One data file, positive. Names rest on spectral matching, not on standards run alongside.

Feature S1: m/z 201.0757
169.049|1000 = C8H9O4+ loss of CH4O,
141.018|691 = C6H5O4+ loss of C3H8O,
141.055|388 = C7H9O3+ loss of C2H4O2,
113.023|244 = C5H5O3+ loss of C4H8O2,
81.070|234 = C6H9+,
187.024|223,
95.085|180 = C7H11+,
155.975|180,
114.055|172,
183.065|169 = C9H11O4+ loss of H2O,
95.049|168 = C6H7O+,
177.956|161,
57.070|159 = C4H9+,
85.028|149 = C4H5O2+,
69.070|136 = C5H9+,
113.060|122 = C6H9O2+ loss of C3H4O3,
109.101|118,
123.044|115 = C7H7O2+ loss of C2H6O3,
67.054|104 = C5H7+,
85.065|104 = C5H9O+,
71.086|100 = C5H11+,
99.044|96 = C5H7O2+
Assignment: The ion is C9H13O5+. Retention time: 9 s.

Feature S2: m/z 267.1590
89.060|1000,
95.085|814 = C7H11+,
73.028|680 = C3H5O2+,
81.070|569 = C6H9+,
57.070|514 = C4H9+,
109.101|478 = C8H13+,
209.118|417 = C12H17O3+ loss of C3H6O,
133.086|417,
99.044|412 = C5H7O2+,
249.149|390 = C15H21O3+ loss of H2O,
71.086|330 = C5H11+,
69.070|325 = C5H9+,
83.085|297 = C6H11+,
267.160|270 = C15H23O4+ (precursor),
97.101|268 = C7H13+,
231.138|247 = C15H19O2+ loss of 2 H2O,
191.106|242 = C12H15O2+ loss of C3H8O2,
93.070|235 = C7H9+,
125.059|230 = C7H9O2+,
123.080|224 = C8H11O+,
123.116|218 = C9H15+,
167.107|204 = C10H15O2+
Assignment: The ion is C15H23O4+. Retention time: 9 s.

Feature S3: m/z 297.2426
57.070|1000 = C4H9+,
69.070|589 = C5H9+,
95.085|589 = C7H11+,
211.075|583,
83.085|559 = C6H11+,
81.070|519 = C6H9+,
71.086|482 = C5H11+,
283.030|446,
107.049|396 = C7H7O+,
133.065|369 = C9H9O+,
279.136|365,
97.101|349 = C7H13+,
279.231|312 = C18H31O2+ loss of H2O,
67.054|305 = C5H7+,
109.065|301 = C7H9O+,
161.096|290 = C11H13O+,
55.054|281 = C4H7+,
93.070|279 = C7H9+,
135.117|188 = C10H15+,
121.101|184 = C9H13+,
107.086|177 = C8H11+,
109.101|174 = C8H13+
Assignment: The ion is C18H33O3+. Retention time: 11 s.

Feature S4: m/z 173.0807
113.023|1000 = C5H5O3+ loss of C3H8O,
85.028|445 = C4H5O2+ loss of C4H8O2,
149.961|402,
95.085|355 = C7H11+ loss of CH2O4,
71.049|333 = C4H7O+,
113.059|302 = C6H9O2+ loss of C2H4O2,
99.044|273 = C5H7O2+ loss of C3H6O2,
67.054|236 = C5H7+,
57.070|232 = C4H9+,
127.076|217 = C7H11O2+ loss of CH2O2,
167.971|216,
81.070|215 = C6H9+ loss of C2H4O4,
69.033|208 = C4H5O+,
131.085|202,
69.070|201 = C5H9+,
81.033|200 = C5H5O+ loss of C3H8O3,
119.951|191,
141.018|183,
109.101|182,
72.044|174,
109.065|174 = C7H9O+ loss of CH2O2 + H2O,
84.044|173
Assignment: Ion C8H13O4+, likely [M+H]+ of C8H12O4; structure open. Retention time: 12 s.

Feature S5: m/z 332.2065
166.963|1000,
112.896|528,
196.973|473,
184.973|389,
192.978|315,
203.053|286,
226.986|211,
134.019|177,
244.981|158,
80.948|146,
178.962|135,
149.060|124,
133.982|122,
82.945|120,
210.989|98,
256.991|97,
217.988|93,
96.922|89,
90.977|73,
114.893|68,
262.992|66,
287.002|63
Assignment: Not annotated. Retention time: 15 s.

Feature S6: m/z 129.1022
70.065|1000 = C4H8N+ loss of C2H5NO,
129.102|827 = C6H13N2O+ (precursor),
84.081|333 = C5H10N+ loss of CH3NO,
112.087|312,
84.044|247 = C4H6NO+ loss of C2H7N,
112.099|217,
83.060|199 = C4H7N2+ loss of C2H6O,
86.060|55 = C4H8NO+ loss of C2H5N,
71.049|47 = C4H7O+ loss of C2H6N2,
60.056|40
Assignment: The ion is C6H13N2O+. Retention time: 15 s.

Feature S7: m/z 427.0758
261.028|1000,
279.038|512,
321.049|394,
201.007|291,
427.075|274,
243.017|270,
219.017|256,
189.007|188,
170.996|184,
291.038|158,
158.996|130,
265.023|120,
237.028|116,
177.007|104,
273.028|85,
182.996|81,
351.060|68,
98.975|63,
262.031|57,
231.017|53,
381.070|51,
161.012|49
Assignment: Unassigned. Retention time: 17 s.

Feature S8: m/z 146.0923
146.092|1000 = C5H12N3O2+ (precursor),
87.044|776 = C4H7O2+ loss of CH5N3,
86.060|335 = C4H8NO+ loss of CH4N2O,
100.076|168,
104.071|155 = C4H10NO2+ loss of CH2N2,
128.082|127 = C5H10N3O+ loss of H2O,
60.056|110,
84.081|99,
130.050|88,
84.044|74,
130.086|60,
123.964|58,
86.096|43,
111.055|40 = C5H7N2O+ loss of H2O + NH3,
129.066|39 = C5H9N2O2+ loss of NH3,
60.081|37 = C3H10N+ loss of C2H2N2O2,
88.047|25,
82.065|24,
58.065|18
Assignment: C5H11N3O2, [M+H]+: 4-guanidinobutanoic acid or an isomer (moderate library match). NC(N)=NCCCC(=O)O. Class: Organic acids and derivatives / Carboxylic acids and derivatives. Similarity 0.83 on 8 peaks. Retention time: 17 s.

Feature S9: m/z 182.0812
136.076|1000 = C8H10NO+ loss of CH2O2,
123.044|601 = C7H7O2+ loss of C2H5NO,
165.054|555 = C9H9O3+ loss of NH3,
182.081|404 = C9H12NO3+ (precursor),
113.964|301,
131.974|208,
147.044|166 = C9H7O2+ loss of H2O + NH3,
95.049|164 = C6H7O+ loss of C3H5NO2,
159.969|160,
119.049|146 = C8H7O+ loss of CH5NO2,
96.044|139,
87.044|136,
155.070|129,
159.013|120,
141.958|92,
112.967|78,
158.972|72,
140.046|64,
69.034|61,
159.931|59,
137.079|53,
72.937|52
Assignment: Formula C9H11NO3, ion [M+H]+. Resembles Tyrosine (NC(Cc1ccc(O)cc1)C(=O)O) but not peak for peak; possibly an isomer. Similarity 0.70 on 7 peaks. Retention time: 17 s.

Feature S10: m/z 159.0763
70.065|1000 = C4H8N+ loss of C2H3NO3,
98.060|917 = C5H8NO+ loss of CH3NO2,
113.071|848 = C5H9N2O+ loss of CH2O2,
159.076|430 = C6H11N2O3+ (precursor),
114.055|410 = C5H8NO2+ loss of CH3NO,
113.964|305,
72.081|303 = C4H10N+ loss of C2HNO3,
116.071|259 = C5H10NO2+ loss of HNCO,
101.060|249 = C5H9O2+ loss of CH2N2O,
99.055|246 = C4H7N2O+ loss of C2H4O2,
97.065|235,
95.085|228,
131.974|204,
101.040|177,
92.034|176 = C2H6NO3+ loss of C4H5N,
100.076|176 = C5H10NO+ loss of CHNO2,
114.091|165,
58.065|165 = C3H8N+,
86.060|158 = C4H8NO+ loss of C2H3NO2,
141.091|158,
99.044|156 = C5H7O2+ loss of CH4N2O,
118.086|150
Assignment: Ion C6H11N2O3+, likely [M+H]+ of C6H10N2O3; structure open. Retention time: 19 s.

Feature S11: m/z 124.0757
124.076|1000 = C7H10NO+ (precursor),
95.049|56 = C6H7O+ loss of CH3N,
96.044|54 = C5H6NO+ loss of C2H4,
80.049|46 = C5H6N+ loss of C2H4O,
79.054|26 = C6H7+ loss of CH3NO,
97.028|25,
81.070|23 = C6H9+ loss of HNCO,
97.065|20 = C6H9O+ loss of HCN,
96.081|13 = C6H10N+ loss of CO,
67.054|12 = C5H7+ loss of C2H3NO,
83.049|12 = C5H7O+ loss of C2H3N,
82.065|10 = C5H8N+ loss of C2H2O,
107.085|9,
69.034|9 = C4H5O+ loss of C3H5N,
111.044|9,
96.052|9,
107.061|8,
55.055|8 = C4H7+ loss of C3H3NO,
95.086|7,
83.060|7,
69.070|7 = C5H9+ loss of C2HNO,
112.039|7
Assignment: The ion is C7H10NO+. Retention time: 20 s.

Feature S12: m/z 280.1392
262.128|1000 = C11H20NO6+ loss of H2O,
244.118|416 = C11H18NO5+ loss of 2 H2O,
216.123|377 = C10H18NO4+ loss of CH2O2 + H2O,
130.086|212 = C6H12NO2+,
149.023|207 = C8H5O3+,
118.086|198 = C5H12NO2+,
186.969|151,
72.081|145 = C4H10N+,
174.969|141,
253.000|109,
234.133|109 = C10H20NO5+ loss of CH2O2,
127.039|99 = C6H7O3+,
280.141|85 = C11H22NO7+ (precursor),
85.028|84 = C4H5O2+,
263.132|83,
97.028|79 = C5H5O2+,
216.994|71,
87.044|65 = C4H7O2+,
198.113|64 = C10H16NO3+ loss of CH6O4,
234.987|62,
200.044|59,
99.044|58 = C5H7O2+
Assignment: Ion C11H22NO7+, likely [M+H]+ of C11H21NO7; structure open. Likely class: Carboxylic acids and derivatives. Retention time: 20 s.
Possible structures for C11H21NO7 [M+H]+ (probability): N-(1-Deoxy-1-fructosyl)valine, CC(C)C(NCC1(O)OC(CO)C(O)C1O)C(=O)O 0.15 | CC(C)C(NCC(=O)C(O)C(O)C(O)CO)C(=O)O 0.08 | N-(1-deoxy-fructopyranos-1-yl)-valine betaine, CC(C)C(NCC1(O)OCC(O)C(O)C1O)C(=O)O 0.07 | none of these 0.70

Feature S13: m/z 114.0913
114.091|1000 = C6H12NO+ (precursor),
86.060|120 = C4H8NO+ loss of C2H4,
70.065|107 = C4H8N+ loss of C2H4O,
69.070|68 = C5H9+ loss of CH3NO,
69.034|54 = C4H5O+ loss of C2H7N,
68.050|53 = C4H6N+ loss of C2H6O,
79.054|47 = C6H7+ loss of H2O + NH3,
96.081|46 = C6H10N+ loss of H2O,
72.937|34,
97.065|26 = C6H9O+ loss of NH3,
90.948|22,
87.044|15,
97.028|13,
71.068|11,
72.081|10 = C4H10N+ loss of C2H2O,
72.044|10 = C3H6NO+ loss of C3H6,
96.044|10,
70.029|10 = C3H4NO+ loss of C3H8,
67.054|10 = C5H7+ loss of CH5NO,
55.018|8 = C3H3O+ loss of C3H9N,
71.049|8 = C4H7O+ loss of C2H5N,
73.065|7 = C4H9O+ loss of C2H3N
Assignment: The ion is C6H12NO+. Retention time: 20 s.

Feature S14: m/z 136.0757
136.076|1000 = C8H10NO+ (precursor),
91.054|716 = C7H7+ loss of CH3NO,
119.049|472 = C8H7O+ loss of NH3,
109.065|139 = C7H9O+ loss of HCN,
81.070|116 = C6H9+ loss of C2HNO,
119.037|79,
94.042|73 = C6H6O+•,
95.085|64,
107.086|59,
118.065|58 = C8H8N+ loss of H2O,
79.054|55 = C6H7+ loss of C2H3NO,
122.019|48,
93.070|45 = C7H9+ loss of HNCO,
92.058|41,
122.036|39,
55.018|36 = C3H3O+ loss of C5H7N,
73.028|36,
107.049|34 = C7H7O+ loss of CH3N,
108.044|29 = C6H6NO+ loss of C2H4,
67.054|28,
95.049|25,
120.053|24
Assignment: The ion is C8H10NO+. Possibly formed in the source. Retention time: 21 s.

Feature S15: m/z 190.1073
144.102|1000 = C7H14NO2+ loss of CH2O2,
121.966|706,
126.055|410 = C6H8NO2+ loss of C2H8O2,
130.050|211 = C5H8NO3+ loss of C3H8O,
144.065|195 = C6H10NO3+ loss of C2H6O,
86.096|193 = C5H12N+,
128.071|183 = C6H10NO2+ loss of C2H6O2,
154.050|166,
86.060|157 = C4H8NO+,
149.023|156,
144.982|142,
98.060|141 = C5H8NO+ loss of C3H8O3,
105.963|140,
172.060|131,
76.039|118 = C2H6NO2+,
101.023|109 = C4H5O3+ loss of C4H11NO,
130.086|106 = C6H12NO2+ loss of C2H4O2,
87.044|102 = C4H7O2+,
98.096|98 = C6H12N+ loss of C2H4O4,
190.108|89 = C8H16NO4+ (precursor),
72.081|88 = C4H10N+,
125.002|87
Assignment: The ion is C8H16NO4+. Retention time: 23 s.

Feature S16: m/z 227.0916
167.070|1000 = C9H11O3+ loss of C2H4O2,
177.054|407 = C10H9O3+ loss of CH6O2,
159.969|256,
141.959|177,
149.060|175 = C9H9O2+ loss of C2H6O3,
146.961|157,
128.951|146,
209.081|109 = C11H13O4+ loss of H2O,
85.065|107 = C5H9O+,
113.964|95,
131.974|85,
121.065|80 = C8H9O+,
137.060|75 = C8H9O2+ loss of C3H6O3,
100.112|62,
109.101|51 = C8H13+,
155.070|47 = C8H11O3+ loss of C3H4O2,
168.074|47,
159.044|44 = C10H7O2+ loss of CH8O3,
84.081|44,
95.086|39,
93.070|39,
176.981|38
Assignment: Ion C11H15O5+, likely [M+H]+ of C11H14O5; structure open. Retention time: 24 s.

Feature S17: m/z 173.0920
112.076|1000 = C6H10NO+ loss of CH3NO2,
69.070|198 = C5H9+,
130.086|133 = C6H12NO2+ loss of HNCO,
84.081|85 = C5H10N+ loss of C2H3NO3,
150.014|84,
67.054|51 = C5H7+,
113.079|40,
113.060|40 = C6H9O2+ loss of CH4N2O,
138.055|31,
95.049|31,
122.019|31
Assignment: The ion is C7H13N2O3+. Retention time: 27 s.

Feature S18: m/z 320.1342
141.055|1000 = C7H9O3+,
109.028|406 = C6H5O2+,
85.028|256 = C4H5O2+,
145.050|98 = C6H9O4+,
195.122|96 = C8H19O5+,
157.050|83 = C7H9O4+,
97.028|82 = C5H5O2+,
127.039|78 = C6H7O3+,
97.065|68 = C6H9O+,
89.060|59 = C4H9O2+,
118.086|48,
70.065|46,
240.180|43,
142.058|41,
133.086|39,
99.044|39,
125.023|37,
137.060|37,
86.096|37,
87.044|24,
136.075|23,
72.081|22
Assignment: Ion C13H22NO8+, likely [M+NH4]+ of C13H18O8; structure open. Retention time: 28 s.
Possible structures for C13H18O8 [M+NH4]+ (probability): Methoxybenzenediol + O-Hex, COc1cc(O)ccc1OC1OC(CO)C(O)C(O)C1O 0.26 | COc1cc(O)cc(OC2OC(CO)C(O)C(O)C2O)c1 0.13 | Tachioside, COc1cc(OC2OC(CO)C(O)C(O)C2O)ccc1O 0.12 | COc1ccc(O)c(OC2OC(CO)C(O)C(O)C2O)c1 0.07 | COc1c(O)cccc1OC1OC(CO)C(O)C(O)C1O 0.06 | none of these 0.36

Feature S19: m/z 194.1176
194.117|1000 = C11H16NO2+ (precursor),
89.060|340,
135.044|292 = C8H7O2+ loss of C3H9N,
58.065|100 = C3H8N+,
133.086|87,
153.054|64,
87.044|52 = C4H7O2+,
170.973|48,
171.034|42,
125.060|40 = C7H9O2+ loss of C4H7N,
111.968|39,
161.060|35,
88.039|33 = C3H6NO2+,
129.979|33,
107.049|33 = C7H7O+ loss of C4H9NO,
172.033|32,
135.080|29 = C9H11O+ loss of C2H5NO,
141.970|29,
107.070|28,
163.039|28,
138.066|27,
169.018|27
Assignment: Ion C11H16NO2+, likely [M+H]+ of C11H15NO2; structure open. Retention time: 29 s.
Possible structures for C11H15NO2 [M+H]+ (probability): CNC(C)Cc1cccc(C(=O)O)c1 (in silico) 0.11 | 4-[2-(methylamino)propyl]benzoic acid, CNC(C)Cc1ccc(C(=O)O)cc1 0.05 | none of these 0.84

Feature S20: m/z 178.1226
178.122|1000 = C11H16NO+ (precursor),
119.049|357 = C8H7O+ loss of C3H9N,
147.044|259,
58.065|139 = C3H8N+,
161.060|136,
73.028|109,
55.018|78 = C3H3O+,
133.065|58 = C9H9O+ loss of C2H7N,
91.054|56 = C7H7+ loss of C4H9NO,
155.975|42,
89.060|38,
105.070|33 = C8H9+ loss of C3H7NO,
88.021|32,
105.033|30 = C7H5O+ loss of C4H11N,
137.059|27,
99.003|27,
136.076|25 = C8H10NO+ loss of C3H6,
133.101|25 = C10H13+ loss of CH3NO,
132.081|21 = C9H10N+ loss of C2H6O,
131.974|20,
150.014|19,
95.049|17 = C6H7O+ loss of C5H9N
Assignment: The ion is C11H16NO+. Retention time: 31 s.
Possible structures for C11H16NO [M]+ (probability): trimethyl(phenacyl)azanium, C[N+](C)(C)CC(=O)c1ccccc1 0.33 | none of these 0.67

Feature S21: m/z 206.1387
76.076|1000 = C3H10NO+,
206.138|978 = C9H20NO4+ (precursor),
188.128|363 = C9H18NO3+ loss of H2O,
102.055|248 = C4H8NO2+,
170.117|170 = C9H16NO2+ loss of 2 H2O,
58.065|103 = C3H8N+,
74.024|87 = C2H4NO2+,
103.075|59 = C5H11O2+,
120.081|49,
85.065|44 = C5H9O+,
95.049|36 = C6H7O+,
69.070|32 = C5H9+,
59.049|22 = C3H7O+,
189.131|22
Assignment: C9H19NO4, seen as [M+H]+. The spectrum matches Dexpanthenol, CC(C)(CO)C(O)C(=O)NCCCO (MSI level 2). Retention time: 32 s.

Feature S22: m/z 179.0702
147.044|1000 = C9H7O2+ loss of CH4O,
179.069|791 = C10H11O3+ (precursor),
119.049|739 = C8H7O+ loss of C2H4O2,
161.060|571 = C10H9O2+ loss of H2O,
73.028|461 = C3H5O2+,
56.965|360,
55.018|340 = C3H3O+,
91.054|304 = C7H7+ loss of C3H4O3,
133.065|230 = C9H9O+ loss of CH2O2,
58.065|204,
155.975|198,
116.002|186,
97.991|170,
105.070|156 = C8H9+ loss of C2H2O3,
137.060|103 = C8H9O2+ loss of C2H2O,
105.033|93 = C7H5O+ loss of C3H6O2,
133.101|92,
151.075|87 = C9H11O2+ loss of CO,
89.059|86,
136.076|74,
161.096|71,
95.049|71 = C6H7O+ loss of C4H4O2
Assignment: Ion C10H11O3+, likely [M+H]+ of C10H10O3; structure open. Retention time: 32 s.

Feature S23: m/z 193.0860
161.060|1000 = C10H9O2+ loss of CH4O,
133.065|585 = C9H9O+ loss of C2H4O2,
135.044|503 = C8H7O2+ loss of C3H6O,
91.054|465 = C7H7+,
193.084|389 = C11H13O3+ (precursor),
170.973|366,
87.044|304 = C4H7O2+,
105.070|299 = C8H9+ loss of C3H4O3,
153.055|276 = C8H9O3+ loss of C3H4,
111.968|269,
58.065|215,
129.979|187,
107.960|186,
59.049|170 = C3H7O+,
133.101|152,
141.970|132,
147.081|131 = C10H11O+ loss of CH2O2,
128.019|128,
147.117|127,
113.964|124,
135.117|124,
175.110|122
Assignment: The ion is C11H13O3+. Retention time: 33 s.

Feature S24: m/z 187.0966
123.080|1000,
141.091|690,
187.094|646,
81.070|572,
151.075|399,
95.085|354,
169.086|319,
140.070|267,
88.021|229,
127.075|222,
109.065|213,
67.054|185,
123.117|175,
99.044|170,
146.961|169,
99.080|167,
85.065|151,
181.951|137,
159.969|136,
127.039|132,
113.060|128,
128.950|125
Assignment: Unassigned. Retention time: 35 s.

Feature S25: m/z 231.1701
114.091|1000 = C6H12NO+,
86.096|454 = C5H12N+,
85.028|400 = C4H5O2+,
131.118|398 = C6H15N2O+,
213.160|339 = C11H21N2O2+ loss of H2O,
231.170|321 = C11H23N2O3+ (precursor),
214.144|274 = C11H20NO3+ loss of NH3,
209.040|148,
191.030|126,
97.065|103 = C6H9O+,
165.050|103,
112.076|96 = C6H10NO+,
185.128|90 = C9H17N2O2+ loss of C2H6O,
173.082|87,
126.091|78 = C7H12NO+,
55.055|74 = C4H7+,
69.070|65 = C5H9+,
129.052|64,
101.060|55 = C5H9O2+,
81.070|55 = C6H9+,
208.957|54,
99.044|51 = C5H7O2+
Assignment: Ion C11H23N2O3+, likely [M+H]+ of C11H22N2O3; structure open. Retention time: 40 s.

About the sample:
Acquired on: Q Exactive
Run type: pooled QC
Method: C18 positive ESI Q Exactive Plus
Project: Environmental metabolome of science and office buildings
